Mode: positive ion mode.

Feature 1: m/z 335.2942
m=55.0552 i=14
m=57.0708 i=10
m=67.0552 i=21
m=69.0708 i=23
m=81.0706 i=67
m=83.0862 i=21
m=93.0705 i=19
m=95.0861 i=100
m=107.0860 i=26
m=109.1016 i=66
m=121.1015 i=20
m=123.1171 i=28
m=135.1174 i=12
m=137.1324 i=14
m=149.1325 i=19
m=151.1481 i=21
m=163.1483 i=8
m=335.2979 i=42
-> Composition C22H39O2+; not identified further. Likely class: Fatty Acyls. (p = 1.00). CE 27.5.
Peak formulas, by exact mass: 55.0552: C4H7+ | 57.0708: C4H9+ | 67.0552: C5H7+ | 69.0708: C5H9+ | 81.0706: C6H9+ | 83.0862: C6H11+ | 93.0705: C7H9+ | 95.0861: C7H11+ | 107.0860: C8H11+ | 109.1016: C8H13+ | 121.1015: C9H13+ | 123.1171: C9H15+ | 135.1174: C10H15+ | 137.1324: C10H17+ | 149.1325: C11H17+ | 151.1481: C11H19+ | 163.1483: C12H19+ | 335.2979: C22H39O2+ precursor

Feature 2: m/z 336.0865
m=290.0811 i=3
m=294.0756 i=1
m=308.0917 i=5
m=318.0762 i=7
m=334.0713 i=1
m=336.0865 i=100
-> Likely formula C19H13NO5 ([M+H]+, ion C19H14NO5+). (p = 0.78). CE 27.5.
Structure candidates for C19H13NO5 [M+H]+, most likely first: O=Cc1c2c3c(cc4c(c3c3c5c(ccc13)OCO5)OCO4)CCN2, p=0.10 | not listed, p=0.90
Peak formulas, by exact mass: 290.0811: C18H12NO3+ | 294.0756: C17H12NO4+ | 308.0917: C18H14NO4+ | 318.0762: C19H12NO4+ | 336.0865: C19H14NO5+ precursor

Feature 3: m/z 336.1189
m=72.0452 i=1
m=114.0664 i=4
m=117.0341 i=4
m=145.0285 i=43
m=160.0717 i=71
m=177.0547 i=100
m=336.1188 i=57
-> Composition C15H18N3O6+; not identified further. (p = 0.95). CE 27.5.
Peak formulas, by exact mass: 114.0664: C4H8N3O+ | 117.0341: C8H5O+ | 145.0285: C9H5O2+ | 160.0717: C5H10N3O3+ | 177.0547: C10H9O3+ | 336.1188: C15H18N3O6+ precursor

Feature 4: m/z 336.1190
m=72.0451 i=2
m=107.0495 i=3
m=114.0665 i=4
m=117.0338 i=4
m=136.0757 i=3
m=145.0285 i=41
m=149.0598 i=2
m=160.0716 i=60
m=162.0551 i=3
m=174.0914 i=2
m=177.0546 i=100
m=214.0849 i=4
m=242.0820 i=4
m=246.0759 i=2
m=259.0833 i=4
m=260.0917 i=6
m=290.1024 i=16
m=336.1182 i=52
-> Composition C15H18N3O6+; not identified further. (p = 0.95). CE 27.5.
Peak formulas, by exact mass: 114.0665: C4H8N3O+ | 145.0285: C9H5O2+ | 160.0716: C5H10N3O3+ | 177.0546: C10H9O3+ | 260.0917: C14H14NO4+ | 336.1182: C15H18N3O6+ precursor

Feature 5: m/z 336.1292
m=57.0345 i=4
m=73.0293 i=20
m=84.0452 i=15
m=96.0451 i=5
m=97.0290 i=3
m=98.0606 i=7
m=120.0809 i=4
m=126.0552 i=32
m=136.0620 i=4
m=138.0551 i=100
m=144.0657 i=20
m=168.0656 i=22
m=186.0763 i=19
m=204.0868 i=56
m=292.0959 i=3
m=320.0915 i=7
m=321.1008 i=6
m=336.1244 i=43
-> Composition C13H22NO9+; not identified further. Likely class: Organooxygen compounds. (p = 1.00). CE 27.5.
Peak formulas, by exact mass: 57.0345: C3H5O+ | 73.0293: C3H5O2+ | 84.0452: C4H6NO+ | 96.0451: C5H6NO+ | 98.0606: C5H8NO+ | 126.0552: C6H8NO2+ | 138.0551: C7H8NO2+ | 144.0657: C6H10NO3+ | 168.0656: C8H10NO3+ | 186.0763: C8H12NO4+ | 204.0868: C8H14NO5+

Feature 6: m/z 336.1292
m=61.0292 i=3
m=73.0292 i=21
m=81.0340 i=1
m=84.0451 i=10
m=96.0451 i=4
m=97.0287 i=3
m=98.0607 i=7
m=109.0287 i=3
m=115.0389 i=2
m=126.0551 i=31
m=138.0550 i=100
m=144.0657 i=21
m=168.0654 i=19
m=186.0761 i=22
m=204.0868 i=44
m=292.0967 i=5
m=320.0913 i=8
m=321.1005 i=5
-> Composition C13H22NO9+; not identified further. Likely class: Organooxygen compounds. (p = 1.00). CE 27.5.
Peak formulas, by exact mass: 73.0292: C3H5O2+ | 84.0451: C4H6NO+ | 96.0451: C5H6NO+ | 98.0607: C5H8NO+ | 126.0551: C6H8NO2+ | 138.0550: C7H8NO2+ | 144.0657: C6H10NO3+ | 168.0654: C8H10NO3+ | 186.0761: C8H12NO4+ | 204.0868: C8H14NO5+

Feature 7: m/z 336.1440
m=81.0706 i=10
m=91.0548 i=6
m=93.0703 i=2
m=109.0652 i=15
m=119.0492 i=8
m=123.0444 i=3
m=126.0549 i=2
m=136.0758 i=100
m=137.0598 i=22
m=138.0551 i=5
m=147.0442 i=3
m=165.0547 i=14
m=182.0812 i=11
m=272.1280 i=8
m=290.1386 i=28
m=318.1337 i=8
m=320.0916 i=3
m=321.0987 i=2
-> Level 3: related to the [M+H]+ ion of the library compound, O=C(O)C(Cc1ccc(O)cc1)NC1CCCC1, with +C3H2O3 (+86.0004 Da). 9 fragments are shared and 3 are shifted. Formula C17H21NO6, [M+H]+. The scaffold is a hypothesis. CE 27.5.
Peak formulas, by exact mass: 91.0548: C7H7+ | 119.0492: C8H7O+ | 123.0444: C7H7O2+ | 136.0758: C8H10NO+ | 147.0442: C9H7O2+ | 165.0547: C9H9O3+ | 182.0812: C9H12NO3+ | 272.1280: C16H18NO3+ | 290.1386: C16H20NO4+ | 318.1337: C17H20NO5+

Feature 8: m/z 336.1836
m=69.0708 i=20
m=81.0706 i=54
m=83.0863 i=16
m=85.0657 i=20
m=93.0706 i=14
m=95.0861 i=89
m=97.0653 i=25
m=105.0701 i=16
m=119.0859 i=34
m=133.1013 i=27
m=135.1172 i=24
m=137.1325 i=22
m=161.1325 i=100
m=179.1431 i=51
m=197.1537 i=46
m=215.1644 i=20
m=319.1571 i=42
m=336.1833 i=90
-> Composition C15H30NO5S+; not identified further. (p = 0.99). CE 27.5.
Peak formulas, by exact mass: 69.0708: C5H9+ | 81.0706: C6H9+ | 83.0863: C6H11+ | 85.0657: C5H9O+ | 93.0706: C7H9+ | 95.0861: C7H11+ | 97.0653: C6H9O+ | 105.0701: C8H9+ | 119.0859: C9H11+ | 133.1013: C10H13+ | 135.1172: C10H15+ | 137.1325: C10H17+ | 161.1325: C12H17+ | 179.1431: C12H19O+ | 197.1537: C12H21O2+ | 215.1644: C12H23O3+ | 319.1571: C15H27O5S+ | 336.1833: C15H30NO5S+ precursor

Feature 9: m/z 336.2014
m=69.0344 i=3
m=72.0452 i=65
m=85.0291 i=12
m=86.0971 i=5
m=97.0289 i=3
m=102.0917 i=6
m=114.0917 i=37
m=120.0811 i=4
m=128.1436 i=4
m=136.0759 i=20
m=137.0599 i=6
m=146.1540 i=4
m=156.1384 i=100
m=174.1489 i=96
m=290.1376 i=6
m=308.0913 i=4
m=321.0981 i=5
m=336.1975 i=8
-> Likely formula C15H29NO7 ([M+H]+, ion C15H30NO7+). (p = 0.94). CE 27.5.
Peak formulas, by exact mass: 72.0452: C3H6NO+ | 85.0291: C4H5O2+ | 86.0971: C5H12N+ | 102.0917: C5H12NO+ | 114.0917: C6H12NO+ | 120.0811: C8H10N+ | 136.0759: C8H10NO+ | 137.0599: C8H9O2+ | 146.1540: C8H20NO+ | 156.1384: C9H18NO+ | 174.1489: C9H20NO2+

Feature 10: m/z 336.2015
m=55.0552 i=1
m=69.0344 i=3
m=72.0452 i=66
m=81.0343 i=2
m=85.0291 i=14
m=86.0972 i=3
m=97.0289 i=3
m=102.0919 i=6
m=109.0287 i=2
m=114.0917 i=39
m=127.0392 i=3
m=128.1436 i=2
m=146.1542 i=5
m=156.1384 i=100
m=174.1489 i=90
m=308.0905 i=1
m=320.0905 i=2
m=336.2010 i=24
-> Likely formula C15H29NO7 ([M+H]+, ion C15H30NO7+). (p = 0.95). CE 27.5.
Peak formulas, by exact mass: 72.0452: C3H6NO+ | 85.0291: C4H5O2+ | 102.0919: C5H12NO+ | 114.0917: C6H12NO+ | 146.1542: C8H20NO+ | 156.1384: C9H18NO+ | 174.1489: C9H20NO2+ | 336.2010: C15H30NO7+ precursor

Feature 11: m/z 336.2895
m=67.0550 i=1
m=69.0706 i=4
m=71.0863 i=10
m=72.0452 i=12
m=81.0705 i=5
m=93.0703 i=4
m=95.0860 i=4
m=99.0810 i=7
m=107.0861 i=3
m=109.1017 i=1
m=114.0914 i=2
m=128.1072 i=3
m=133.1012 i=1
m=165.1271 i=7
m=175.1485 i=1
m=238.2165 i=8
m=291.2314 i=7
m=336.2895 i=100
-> Composition C21H38NO2+; not identified further. (p = 0.96). CE 27.5.
Peak formulas, by exact mass: 67.0550: C5H7+ | 69.0706: C5H9+ | 71.0863: C5H11+ | 72.0452: C3H6NO+ | 81.0705: C6H9+ | 93.0703: C7H9+ | 95.0860: C7H11+ | 99.0810: C6H11O+ | 107.0861: C8H11+ | 109.1017: C8H13+ | 114.0914: C6H12NO+ | 128.1072: C7H14NO+ | 133.1012: C10H13+ | 165.1271: C11H17O+ | 175.1485: C13H19+ | 238.2165: C15H28NO+ | 291.2314: C19H31O2+ | 336.2895: C21H38NO2+ precursor

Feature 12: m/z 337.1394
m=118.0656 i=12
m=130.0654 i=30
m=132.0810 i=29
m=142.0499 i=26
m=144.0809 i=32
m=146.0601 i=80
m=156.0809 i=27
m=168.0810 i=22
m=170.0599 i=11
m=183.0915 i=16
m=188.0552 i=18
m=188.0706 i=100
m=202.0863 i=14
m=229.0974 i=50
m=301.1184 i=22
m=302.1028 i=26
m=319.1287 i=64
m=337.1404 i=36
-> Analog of 1-beta-D-Glucopyranosyl-L-tryptophan (NC(Cc1cn(C2OC(CO)C(O)C(O)C2O)c2ccccc12)C(=O)O); mass difference -30.0106, -CH2O. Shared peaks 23, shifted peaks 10. Formula C16H20N2O6, [M+H]+. Treat the relationship as a lead only. CE 27.5.
Peak formulas, by exact mass: 118.0656: C8H8N+ | 130.0654: C9H8N+ | 132.0810: C9H10N+ | 142.0499: C6H8NO3+ | 144.0809: C10H10N+ | 146.0601: C9H8NO+ | 156.0809: C11H10N+ | 168.0810: C12H10N+ | 170.0599: C11H8NO+ | 183.0915: C12H11N2+ | 188.0552: C7H10NO5+ | 188.0706: C11H10NO2+ | 202.0863: C12H12NO2+ | 229.0974: C13H13N2O2+ | 302.1028: C16H16NO5+ | 337.1404: C16H21N2O6+ precursor

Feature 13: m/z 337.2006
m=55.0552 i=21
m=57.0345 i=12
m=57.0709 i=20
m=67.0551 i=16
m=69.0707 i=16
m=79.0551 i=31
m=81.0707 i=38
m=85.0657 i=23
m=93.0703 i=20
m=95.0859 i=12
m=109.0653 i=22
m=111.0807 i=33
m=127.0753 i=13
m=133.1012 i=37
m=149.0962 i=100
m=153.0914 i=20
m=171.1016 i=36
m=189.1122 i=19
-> Likely formula C19H28O5 ([M+H]+, ion C19H29O5+). (p = 0.93). CE 27.5.
Peak formulas, by exact mass: 55.0552: C4H7+ | 57.0345: C3H5O+ | 57.0709: C4H9+ | 67.0551: C5H7+ | 69.0707: C5H9+ | 79.0551: C6H7+ | 81.0707: C6H9+ | 85.0657: C5H9O+ | 93.0703: C7H9+ | 95.0859: C7H11+ | 109.0653: C7H9O+ | 111.0807: C7H11O+ | 127.0753: C7H11O2+ | 133.1012: C10H13+ | 149.0962: C10H13O+ | 153.0914: C9H13O2+ | 171.1016: C9H15O3+ | 189.1122: C9H17O4+

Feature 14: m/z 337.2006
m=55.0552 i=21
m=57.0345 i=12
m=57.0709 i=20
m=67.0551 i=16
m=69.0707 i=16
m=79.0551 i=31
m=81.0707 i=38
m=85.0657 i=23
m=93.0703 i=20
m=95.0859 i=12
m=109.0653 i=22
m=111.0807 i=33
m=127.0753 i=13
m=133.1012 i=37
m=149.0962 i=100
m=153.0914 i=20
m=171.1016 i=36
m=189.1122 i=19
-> Likely formula C19H28O5 ([M+H]+, ion C19H29O5+). (p = 0.93). CE 27.5.
Peak formulas, by exact mass: 55.0552: C4H7+ | 57.0345: C3H5O+ | 57.0709: C4H9+ | 67.0551: C5H7+ | 69.0707: C5H9+ | 79.0551: C6H7+ | 81.0707: C6H9+ | 85.0657: C5H9O+ | 93.0703: C7H9+ | 95.0859: C7H11+ | 109.0653: C7H9O+ | 111.0807: C7H11O+ | 127.0753: C7H11O2+ | 133.1012: C10H13+ | 149.0962: C10H13O+ | 153.0914: C9H13O2+ | 171.1016: C9H15O3+ | 189.1122: C9H17O4+

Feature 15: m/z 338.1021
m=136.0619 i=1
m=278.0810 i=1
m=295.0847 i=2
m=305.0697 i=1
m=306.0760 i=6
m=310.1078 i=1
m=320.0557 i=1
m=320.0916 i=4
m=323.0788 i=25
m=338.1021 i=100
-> Composition C19H16NO5+; not identified further. (p = 0.99). CE 27.5.
Peak formulas, by exact mass: 278.0810: C17H12NO3+ | 306.0760: C18H12NO4+ | 310.1078: C18H16NO4+ | 320.0916: C19H14NO4+ | 323.0788: C18H13NO5+• | 338.1021: C19H16NO5+ precursor

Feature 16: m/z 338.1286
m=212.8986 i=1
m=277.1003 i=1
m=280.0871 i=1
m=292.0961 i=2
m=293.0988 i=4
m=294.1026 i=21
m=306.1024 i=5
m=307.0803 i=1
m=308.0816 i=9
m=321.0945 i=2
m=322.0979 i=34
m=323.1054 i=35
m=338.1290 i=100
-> Ion C22H16N3O+; neutral C22H15N3O, RDBE 17; structure open. CE 27.5.
Peak formulas, by exact mass: 294.1026: C20H12N3+ | 306.1024: C21H12N3+ | 322.0979: C21H12N3O+ | 323.1054: C21H13N3O+• | 338.1290: C22H16N3O+ precursor

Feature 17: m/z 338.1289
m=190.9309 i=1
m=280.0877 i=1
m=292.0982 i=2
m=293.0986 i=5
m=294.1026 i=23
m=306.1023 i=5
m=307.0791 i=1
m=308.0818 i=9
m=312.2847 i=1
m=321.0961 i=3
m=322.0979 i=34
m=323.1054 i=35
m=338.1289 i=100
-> Best formula C22H15N3O as [M+H]+; not identified further. CE 27.5.
Peak formulas, by exact mass: 294.1026: C20H12N3+ | 306.1023: C21H12N3+ | 322.0979: C21H12N3O+ | 323.1054: C21H13N3O+• | 338.1289: C22H16N3O+ precursor

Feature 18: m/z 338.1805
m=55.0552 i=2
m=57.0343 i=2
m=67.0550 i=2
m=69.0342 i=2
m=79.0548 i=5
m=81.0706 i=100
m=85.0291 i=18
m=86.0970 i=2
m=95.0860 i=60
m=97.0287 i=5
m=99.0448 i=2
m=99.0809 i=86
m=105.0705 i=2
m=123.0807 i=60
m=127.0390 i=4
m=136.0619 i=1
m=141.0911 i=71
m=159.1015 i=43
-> Likely formula C14H24O8 ([M+NH4]+, ion C14H28NO8+). (p = 0.95). CE 27.5.
Peak formulas, by exact mass: 79.0548: C6H7+ | 81.0706: C6H9+ | 85.0291: C4H5O2+ | 95.0860: C7H11+ | 97.0287: C5H5O2+ | 99.0809: C6H11O+ | 123.0807: C8H11O+ | 127.0390: C6H7O3+ | 141.0911: C8H13O2+ | 159.1015: C8H15O3+

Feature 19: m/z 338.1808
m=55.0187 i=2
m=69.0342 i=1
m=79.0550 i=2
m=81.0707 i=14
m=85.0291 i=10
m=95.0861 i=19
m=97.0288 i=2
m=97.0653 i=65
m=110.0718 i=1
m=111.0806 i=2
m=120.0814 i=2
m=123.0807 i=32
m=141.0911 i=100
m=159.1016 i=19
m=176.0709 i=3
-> Likely formula C14H24O8 ([M+NH4]+, ion C14H28NO8+). (p = 0.97). CE 27.5.
Peak formulas, by exact mass: 81.0707: C6H9+ | 85.0291: C4H5O2+ | 95.0861: C7H11+ | 97.0653: C6H9O+ | 123.0807: C8H11O+ | 141.0911: C8H13O2+ | 159.1016: C8H15O3+

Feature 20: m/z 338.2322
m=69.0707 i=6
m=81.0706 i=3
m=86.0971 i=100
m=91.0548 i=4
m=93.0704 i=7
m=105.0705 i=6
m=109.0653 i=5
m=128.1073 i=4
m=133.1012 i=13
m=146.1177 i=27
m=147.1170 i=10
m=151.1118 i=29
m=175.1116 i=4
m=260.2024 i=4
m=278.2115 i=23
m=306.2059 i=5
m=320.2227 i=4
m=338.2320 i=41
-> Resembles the [M+H]+ spectrum of JA-L-Ile (CCC=CCC1C(=O)CCC1CC(=O)NC(C(=O)O)C(C)CC, m/z 324.2169); the precursor differs by +CH2. 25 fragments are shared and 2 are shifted. Likely C19H31NO4, observed as [M+H]+. Likely change: one more CH2 (methylated form or homolog). CE 27.5.
Peak formulas, by exact mass: 69.0707: C5H9+ | 81.0706: C6H9+ | 86.0971: C5H12N+ | 91.0548: C7H7+ | 93.0704: C7H9+ | 105.0705: C8H9+ | 109.0653: C7H9O+ | 128.1073: C7H14NO+ | 133.1012: C10H13+ | 146.1177: C7H16NO2+ | 147.1170: C11H15+ | 151.1118: C10H15O+ | 175.1116: C12H15O+ | 278.2115: C17H28NO2+ | 306.2059: C18H28NO3+ | 320.2227: C19H30NO3+ | 338.2320: C19H32NO4+ precursor

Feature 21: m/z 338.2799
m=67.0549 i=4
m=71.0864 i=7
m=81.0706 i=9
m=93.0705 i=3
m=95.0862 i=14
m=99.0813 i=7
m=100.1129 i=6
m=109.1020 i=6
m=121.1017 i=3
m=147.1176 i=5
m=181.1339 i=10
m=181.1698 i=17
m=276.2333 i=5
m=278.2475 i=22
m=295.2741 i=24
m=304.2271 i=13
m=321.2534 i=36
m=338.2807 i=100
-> Composition C19H36N3O2+; not identified further. (p = 1.00). CE 27.5.
Peak formulas, by exact mass: 67.0549: C5H7+ | 71.0864: C5H11+ | 81.0706: C6H9+ | 93.0705: C7H9+ | 95.0862: C7H11+ | 99.0813: C6H11O+ | 100.1129: C6H14N+ | 109.1020: C8H13+ | 121.1017: C9H13+ | 147.1176: C11H15+ | 181.1339: C10H17N2O+ | 181.1698: C11H21N2+ | 276.2333: C18H30NO+ | 278.2475: C18H32NO+ | 295.2741: C18H35N2O+ | 321.2534: C19H33N2O2+ | 338.2807: C19H36N3O2+ precursor

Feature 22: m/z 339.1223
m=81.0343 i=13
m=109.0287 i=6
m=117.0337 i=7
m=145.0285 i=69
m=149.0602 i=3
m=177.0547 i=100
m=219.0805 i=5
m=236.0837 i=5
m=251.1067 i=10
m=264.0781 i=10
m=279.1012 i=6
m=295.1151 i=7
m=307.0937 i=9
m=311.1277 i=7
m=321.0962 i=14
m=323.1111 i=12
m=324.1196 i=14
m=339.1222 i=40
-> Composition C20H19O5+; not identified further. (p = 0.96). CE 27.5.
Peak formulas, by exact mass: 81.0343: C5H5O+ | 109.0287: C6H5O2+ | 117.0337: C8H5O+ | 145.0285: C9H5O2+ | 177.0547: C10H9O3+ | 219.0805: C16H11O+ | 251.1067: C17H15O2+ | 279.1012: C18H15O3+ | 311.1277: C19H19O4+ | 339.1222: C20H19O5+ precursor

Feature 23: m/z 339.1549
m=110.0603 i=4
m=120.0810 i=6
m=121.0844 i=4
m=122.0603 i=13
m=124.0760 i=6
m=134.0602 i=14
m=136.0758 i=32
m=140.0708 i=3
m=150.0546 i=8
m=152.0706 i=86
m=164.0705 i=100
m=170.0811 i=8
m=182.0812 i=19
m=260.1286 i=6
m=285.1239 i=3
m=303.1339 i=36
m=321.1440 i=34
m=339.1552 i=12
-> Composition C16H23N2O6+; not identified further. (p = 0.93). CE 27.5.
Peak formulas, by exact mass: 120.0810: C8H10N+ | 122.0603: C7H8NO+ | 124.0760: C7H10NO+ | 134.0602: C8H8NO+ | 136.0758: C8H10NO+ | 150.0546: C8H8NO2+ | 152.0706: C8H10NO2+ | 164.0705: C9H10NO2+ | 170.0811: C8H12NO3+ | 182.0812: C9H12NO3+ | 260.1286: C15H18NO3+ | 303.1339: C16H19N2O4+ | 321.1440: C16H21N2O5+ | 339.1552: C16H23N2O6+ precursor

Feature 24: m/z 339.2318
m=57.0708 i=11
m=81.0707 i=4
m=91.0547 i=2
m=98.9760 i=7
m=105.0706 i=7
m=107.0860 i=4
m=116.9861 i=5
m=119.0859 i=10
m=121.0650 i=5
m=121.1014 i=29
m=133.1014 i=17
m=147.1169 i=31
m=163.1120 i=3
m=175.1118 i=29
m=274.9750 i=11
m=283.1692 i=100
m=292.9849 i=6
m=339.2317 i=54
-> Composition C23H31O2+; not identified further. (p = 0.92). CE 27.5.
Peak formulas, by exact mass: 57.0708: C4H9+ | 105.0706: C8H9+ | 119.0859: C9H11+ | 121.0650: C8H9O+ | 121.1014: C9H13+ | 133.1014: C10H13+ | 147.1169: C11H15+ | 175.1118: C12H15O+ | 283.1692: C19H23O2+ | 339.2317: C23H31O2+ precursor

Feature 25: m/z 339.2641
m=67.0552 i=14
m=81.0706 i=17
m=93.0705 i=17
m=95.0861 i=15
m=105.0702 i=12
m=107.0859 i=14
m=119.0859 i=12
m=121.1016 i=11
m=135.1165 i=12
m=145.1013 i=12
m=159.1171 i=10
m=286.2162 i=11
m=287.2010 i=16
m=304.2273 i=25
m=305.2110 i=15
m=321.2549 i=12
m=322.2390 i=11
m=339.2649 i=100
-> Ion C19H35N2O3+; neutral C19H34N2O3, RDBE 4; structure open. CE 27.5.
Peak formulas, by exact mass: 67.0552: C5H7+ | 81.0706: C6H9+ | 93.0705: C7H9+ | 95.0861: C7H11+ | 105.0702: C8H9+ | 107.0859: C8H11+ | 119.0859: C9H11+ | 121.1016: C9H13+ | 135.1165: C10H15+ | 145.1013: C11H13+ | 159.1171: C12H15+ | 286.2162: C19H28NO+ | 304.2273: C19H30NO2+ | 321.2549: C19H33N2O2+ | 322.2390: C19H32NO3+ | 339.2649: C19H35N2O3+ precursor

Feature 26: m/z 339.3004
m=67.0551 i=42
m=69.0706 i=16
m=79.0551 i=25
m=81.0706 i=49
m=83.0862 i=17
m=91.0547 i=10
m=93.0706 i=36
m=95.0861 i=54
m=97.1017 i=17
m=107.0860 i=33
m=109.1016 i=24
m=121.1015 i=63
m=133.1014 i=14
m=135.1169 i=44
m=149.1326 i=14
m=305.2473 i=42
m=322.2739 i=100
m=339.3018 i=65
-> Best ion formula, uncertain: C20H39N2O2+. (p = 0.89). CE 27.5.
Peak formulas, by exact mass: 67.0551: C5H7+ | 69.0706: C5H9+ | 79.0551: C6H7+ | 81.0706: C6H9+ | 83.0862: C6H11+ | 91.0547: C7H7+ | 93.0706: C7H9+ | 95.0861: C7H11+ | 97.1017: C7H13+ | 107.0860: C8H11+ | 109.1016: C8H13+ | 121.1015: C9H13+ | 133.1014: C10H13+ | 135.1169: C10H15+ | 149.1326: C11H17+ | 322.2739: C20H36NO2+ | 339.3018: C20H39N2O2+ precursor

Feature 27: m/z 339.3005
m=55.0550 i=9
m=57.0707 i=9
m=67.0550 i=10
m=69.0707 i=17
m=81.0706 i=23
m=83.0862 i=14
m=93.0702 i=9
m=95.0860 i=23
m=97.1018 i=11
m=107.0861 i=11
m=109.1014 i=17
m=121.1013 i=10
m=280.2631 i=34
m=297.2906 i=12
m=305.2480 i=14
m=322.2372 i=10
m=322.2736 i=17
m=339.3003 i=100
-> Composition C20H39N2O2+; not identified further. (p = 0.96). CE 27.5.
Peak formulas, by exact mass: 55.0550: C4H7+ | 57.0707: C4H9+ | 67.0550: C5H7+ | 69.0707: C5H9+ | 81.0706: C6H9+ | 83.0862: C6H11+ | 93.0702: C7H9+ | 95.0860: C7H11+ | 97.1018: C7H13+ | 107.0861: C8H11+ | 109.1014: C8H13+ | 121.1013: C9H13+ | 280.2631: C18H34NO+ | 297.2906: C18H37N2O+ | 322.2736: C20H36NO2+ | 339.3003: C20H39N2O2+ precursor

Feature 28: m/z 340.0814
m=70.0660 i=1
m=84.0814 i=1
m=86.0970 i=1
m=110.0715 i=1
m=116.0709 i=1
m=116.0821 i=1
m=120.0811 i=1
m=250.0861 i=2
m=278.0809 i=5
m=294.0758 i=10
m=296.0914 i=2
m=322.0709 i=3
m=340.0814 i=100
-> Likely formula C18H13NO6 ([M+H]+, ion C18H14NO6+). (p = 0.92). CE 27.5.
Peak formulas, by exact mass: 250.0861: C16H12NO2+ | 278.0809: C17H12NO3+ | 294.0758: C17H12NO4+ | 296.0914: C17H14NO4+ | 322.0709: C18H12NO5+ | 340.0814: C18H14NO6+ precursor

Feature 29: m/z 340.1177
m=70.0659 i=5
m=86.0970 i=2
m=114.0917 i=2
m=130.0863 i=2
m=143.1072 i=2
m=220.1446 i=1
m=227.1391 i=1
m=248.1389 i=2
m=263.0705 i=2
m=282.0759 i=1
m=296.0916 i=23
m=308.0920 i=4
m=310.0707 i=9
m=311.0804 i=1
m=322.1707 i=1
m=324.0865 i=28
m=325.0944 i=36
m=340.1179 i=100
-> Composition C19H18NO5+; not identified further. (p = 1.00). CE 27.5.
Peak formulas, by exact mass: 70.0659: C4H8N+ | 263.0705: C17H11O3+ | 282.0759: C16H12NO4+ | 296.0916: C17H14NO4+ | 308.0920: C18H14NO4+ | 310.0707: C17H12NO5+ | 324.0865: C18H14NO5+ | 325.0944: C18H15NO5+• | 340.1179: C19H18NO5+ precursor

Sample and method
Source given for the study: Astragalus membranaceus
MS platform: Q Exactive
Study: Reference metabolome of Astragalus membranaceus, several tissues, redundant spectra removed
